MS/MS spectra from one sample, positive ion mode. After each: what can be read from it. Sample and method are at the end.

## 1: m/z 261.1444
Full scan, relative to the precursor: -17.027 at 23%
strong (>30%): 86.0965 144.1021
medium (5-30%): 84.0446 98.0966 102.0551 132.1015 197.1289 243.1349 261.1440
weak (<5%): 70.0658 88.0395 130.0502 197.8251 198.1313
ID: Ion C11H21N2O5+, likely [M+H]+ of C11H20N2O5; structure open. Confidence 0.98. RT 2.7 min. Collision energy 30.

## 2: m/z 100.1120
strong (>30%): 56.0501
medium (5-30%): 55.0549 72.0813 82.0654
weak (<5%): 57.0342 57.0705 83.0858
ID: Ion C6H14N+, likely [M+H]+ of C6H13N; structure open. Confidence 1.00. RT 2.8 min. Collision energy 30.
Chance of each structure for C6H13N [M+H]+: Cyclohexylamine, NC1CCCCC1 (0.21); 4-Methylpiperidine, CC1CCNCC1 (0.08); Hexamethyleneimine, C1CCCNCC1 (0.03); something else (0.68)

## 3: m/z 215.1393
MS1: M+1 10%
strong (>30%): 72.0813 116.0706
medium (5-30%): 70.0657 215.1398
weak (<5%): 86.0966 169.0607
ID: [M+H]+ of Valylproline (C10H18N2O3); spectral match. CC(C)C(N)C(=O)N1CCCC1C(=O)O. RT 2.8 min. Collision energy 30.

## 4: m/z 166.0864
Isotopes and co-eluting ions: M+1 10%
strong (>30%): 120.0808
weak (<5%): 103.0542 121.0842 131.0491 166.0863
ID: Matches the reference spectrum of Phenylalanine. Formula C9H11NO2, ion [M+H]+, structure NC(Cc1ccccc1)C(=O)O. RT 2.8 min. Collision energy 30.

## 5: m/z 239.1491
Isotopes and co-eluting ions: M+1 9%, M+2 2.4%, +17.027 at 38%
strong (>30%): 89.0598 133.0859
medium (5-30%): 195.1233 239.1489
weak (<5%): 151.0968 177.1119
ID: Ion formula C10H23O6+; adduct and structure open. Confidence 1.00. RT 2.8 min. Collision energy 30.

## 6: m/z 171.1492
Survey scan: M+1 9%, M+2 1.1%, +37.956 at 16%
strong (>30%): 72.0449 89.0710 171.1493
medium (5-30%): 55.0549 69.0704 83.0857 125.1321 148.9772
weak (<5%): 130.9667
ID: Ion C9H19N2O+, likely [M+H]+ of C9H18N2O; structure open. Confidence 0.89. RT 2.8 min. Collision energy 30.
Chance of each structure for C9H18N2O [M+H]+: 3-Cyclohexyl-1,1-dimethylurea, CN(C)C(=O)NC1CCCCC1 (0.27); something else (0.73)

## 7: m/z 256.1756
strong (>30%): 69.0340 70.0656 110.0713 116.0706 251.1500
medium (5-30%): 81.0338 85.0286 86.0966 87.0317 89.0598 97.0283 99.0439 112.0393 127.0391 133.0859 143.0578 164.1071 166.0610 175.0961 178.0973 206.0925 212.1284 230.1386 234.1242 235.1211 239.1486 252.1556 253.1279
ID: Ion formula C10H26NO6+; adduct and structure open. This ion alone may not settle the call. Confidence 0.91. RT 2.8 min. Collision energy 30.

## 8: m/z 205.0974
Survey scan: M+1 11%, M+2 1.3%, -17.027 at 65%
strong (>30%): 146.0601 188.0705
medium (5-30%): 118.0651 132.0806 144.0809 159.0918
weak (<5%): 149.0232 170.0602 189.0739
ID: Neutral formula C11H12N2O2 ([M+H]+); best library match Tryptophan, SMILES NC(Cc1c[nH]c2ccccc12)C(=O)O. Ambiguous: O=C(O)CNCc1c[nH]c2ccccc12 fits too. RT 2.8 min. Collision energy 30.

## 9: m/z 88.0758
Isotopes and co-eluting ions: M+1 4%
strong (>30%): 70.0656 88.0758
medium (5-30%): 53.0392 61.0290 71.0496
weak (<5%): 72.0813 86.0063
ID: Ion C4H10NO+, likely [M+H]+ of C4H9NO; structure open. Confidence 0.95. RT 2.8 min. Collision energy 30.
Chance of each structure for C4H9NO [M+H]+: 3-iminobutan-2-ol, CC(=N)C(C)O (0.13); 4-iminobutan-2-ol, CC(O)CC=N (0.08); 4-iminobutan-1-ol, N=CCCCO (0.05); something else (0.74)

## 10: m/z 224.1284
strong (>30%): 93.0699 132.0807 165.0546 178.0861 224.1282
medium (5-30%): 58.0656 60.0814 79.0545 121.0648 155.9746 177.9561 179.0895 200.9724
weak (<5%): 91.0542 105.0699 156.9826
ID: Ion formula C12H18NO3+; adduct and structure open. Confidence 0.97. RT 2.9 min. Collision energy 30.

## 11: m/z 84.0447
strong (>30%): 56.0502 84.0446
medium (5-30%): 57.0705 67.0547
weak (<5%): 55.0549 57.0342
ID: Ion formula C4H6NO+; adduct and structure open. May be an in-source fragment. Confidence 0.99. RT 2.9 min. Collision energy 30.

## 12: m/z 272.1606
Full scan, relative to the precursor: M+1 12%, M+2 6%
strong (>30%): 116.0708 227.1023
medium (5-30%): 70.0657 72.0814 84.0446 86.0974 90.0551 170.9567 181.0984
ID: Ion formula probably C12H22N3O4+. This ion alone may not settle the call. Confidence 0.69. RT 2.9 min. Collision energy 30.

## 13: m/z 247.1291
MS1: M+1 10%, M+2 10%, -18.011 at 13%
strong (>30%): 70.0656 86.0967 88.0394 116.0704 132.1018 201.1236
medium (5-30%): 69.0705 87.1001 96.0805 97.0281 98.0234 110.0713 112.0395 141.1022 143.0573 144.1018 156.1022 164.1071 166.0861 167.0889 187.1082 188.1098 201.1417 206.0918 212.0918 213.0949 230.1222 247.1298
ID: C10H18N2O5, [M+H]+: aspartylleucine or an isomer (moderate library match). CC(C)CC(NC(=O)C(N)CC(=O)O)C(=O)O. RT 2.9 min. Collision energy 30.

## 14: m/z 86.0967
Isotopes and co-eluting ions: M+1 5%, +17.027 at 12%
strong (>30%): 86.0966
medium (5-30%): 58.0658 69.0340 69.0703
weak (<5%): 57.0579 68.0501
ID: Ion formula C5H12N+; adduct and structure open. May be an in-source fragment. Confidence 0.99. RT 2.9 min. Collision energy 30.

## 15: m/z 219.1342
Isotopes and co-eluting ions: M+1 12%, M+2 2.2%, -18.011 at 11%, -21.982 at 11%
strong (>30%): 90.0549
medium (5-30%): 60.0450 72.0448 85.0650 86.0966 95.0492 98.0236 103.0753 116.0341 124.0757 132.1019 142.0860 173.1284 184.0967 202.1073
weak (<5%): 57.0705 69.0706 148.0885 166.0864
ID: Ion C9H19N2O4+, likely [M+H]+ of C9H18N2O4; structure open. Confidence 0.96. RT 3.0 min. Collision energy 30.
Chance of each structure for C9H18N2O4 [M+H]+: Pantothenamide, CC(C)(CO)C(O)C(=O)NCCC(N)=O (0.47); CC(C)(CN)C(O)C(=O)NCCC(=O)O (0.04); something else (0.49)

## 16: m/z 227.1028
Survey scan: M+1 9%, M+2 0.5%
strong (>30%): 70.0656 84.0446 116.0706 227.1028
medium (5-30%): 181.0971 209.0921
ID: Level 2: PyroGlu-Pro | C10H14N2O4 | [M+H]+ | O=C1CCC(C(=O)N2CCCC2C(=O)O)N1. RT 3.0 min. Collision energy 30.

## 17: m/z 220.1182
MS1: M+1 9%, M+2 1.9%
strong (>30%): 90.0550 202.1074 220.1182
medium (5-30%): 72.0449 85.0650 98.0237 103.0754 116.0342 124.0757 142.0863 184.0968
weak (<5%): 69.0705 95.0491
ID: C9H17NO5, seen as [M+H]+. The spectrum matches pantothenic acid, CC(C)(CO)C(O)C(=O)NCCC(=O)O (MSI level 2). RT 3.0 min. Collision energy 30.

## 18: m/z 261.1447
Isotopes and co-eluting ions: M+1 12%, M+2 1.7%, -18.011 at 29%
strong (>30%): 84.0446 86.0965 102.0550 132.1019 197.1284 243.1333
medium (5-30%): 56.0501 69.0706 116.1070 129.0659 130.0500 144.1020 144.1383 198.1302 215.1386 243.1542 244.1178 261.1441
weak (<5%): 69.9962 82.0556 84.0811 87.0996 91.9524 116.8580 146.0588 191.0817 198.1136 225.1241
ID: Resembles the [M+H]+ spectrum of 2-(3-carboxypropanoylamino)-3-methylpentanoic acid (CCC(C)C(N=C(O)CCC(=O)O)C(=O)O, m/z 232.1179); the precursor differs by +CH3N. That gives C11H20N2O5 ([M+H]+). The scaffold is a hypothesis. RT 3.0 min. Collision energy 30.

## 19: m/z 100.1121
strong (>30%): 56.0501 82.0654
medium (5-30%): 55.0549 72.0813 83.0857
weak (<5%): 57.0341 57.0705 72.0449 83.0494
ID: Ion C6H14N+, likely [M+H]+ of C6H13N; structure open. Confidence 1.00. RT 3.0 min. Collision energy 30.
Chance of each structure for C6H13N [M+H]+: Cyclohexylamine, NC1CCCCC1 (0.21); 4-Methylpiperidine, CC1CCNCC1 (0.08); Hexamethyleneimine, C1CCCNCC1 (0.03); something else (0.68)

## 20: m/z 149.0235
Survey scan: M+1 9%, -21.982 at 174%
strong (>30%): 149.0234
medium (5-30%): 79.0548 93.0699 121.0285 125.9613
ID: Ion formula C8H5O3+; adduct and structure open. Confidence 0.93. RT 3.0 min. Collision energy 30.

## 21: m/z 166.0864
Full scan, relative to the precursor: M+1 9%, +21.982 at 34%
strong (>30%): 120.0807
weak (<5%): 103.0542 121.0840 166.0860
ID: Best structure, with high confidence: Phenylalanine, NC(Cc1ccccc1)C(=O)O (C9H11NO2, [M+H]+). Confidence 0.93. RT 3.0 min. Collision energy 30.
Chance of each structure for C9H11NO2 [M+H]+: Phenylalanine, NC(Cc1ccccc1)C(=O)O (0.93); something else (0.07)

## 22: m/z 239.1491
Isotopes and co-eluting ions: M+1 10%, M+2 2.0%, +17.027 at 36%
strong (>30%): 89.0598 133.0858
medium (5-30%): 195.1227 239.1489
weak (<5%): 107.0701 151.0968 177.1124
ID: Ion formula C10H23O6+; adduct and structure open. May be an in-source fragment. Confidence 1.00. RT 3.1 min. Collision energy 30.

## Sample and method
Acquired on: Thermo Scientific Q Exactive Plus
Accession: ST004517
